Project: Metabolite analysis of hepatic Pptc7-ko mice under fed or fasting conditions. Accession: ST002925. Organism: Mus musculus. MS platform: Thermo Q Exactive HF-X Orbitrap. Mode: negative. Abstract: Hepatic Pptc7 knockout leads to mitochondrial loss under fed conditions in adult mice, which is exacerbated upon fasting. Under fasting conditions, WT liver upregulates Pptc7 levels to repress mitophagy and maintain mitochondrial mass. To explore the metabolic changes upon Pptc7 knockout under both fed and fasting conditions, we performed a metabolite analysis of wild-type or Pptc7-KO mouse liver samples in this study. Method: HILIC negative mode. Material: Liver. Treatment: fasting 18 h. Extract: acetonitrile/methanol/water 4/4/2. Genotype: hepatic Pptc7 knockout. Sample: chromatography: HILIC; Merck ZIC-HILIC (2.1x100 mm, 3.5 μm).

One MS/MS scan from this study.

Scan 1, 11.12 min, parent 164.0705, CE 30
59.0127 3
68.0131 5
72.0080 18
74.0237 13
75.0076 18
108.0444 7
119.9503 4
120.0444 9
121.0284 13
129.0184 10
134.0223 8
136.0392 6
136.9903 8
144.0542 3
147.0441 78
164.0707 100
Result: Ion C9H10NO2-, likely [M-H]- of C9H11NO2; structure open. (p = 0.87).
Peak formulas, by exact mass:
- 59.0127: C2H3O2- (loss of C7H7N)
- 68.0131: C3H2NO- (loss of C6H8O)
- 72.0080: C2H2NO2- (loss of C7H8)
- 74.0237: C2H4NO2- (loss of C7H6)
- 108.0444: C6H6NO- (loss of C3H4O)
- 120.0444: C7H6NO- (loss of C2H4O)
- 121.0284: C7H5O2- (loss of C2H5N)
- 136.0392: C7H6NO2- (loss of C2H4)
- 147.0441: C9H7O2- (loss of NH3)
- 164.0707: precursor
Structure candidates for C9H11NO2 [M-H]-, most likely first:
- 0.22 Phenylalanine, NC(Cc1ccccc1)C(=O)O
- 0.78 not listed
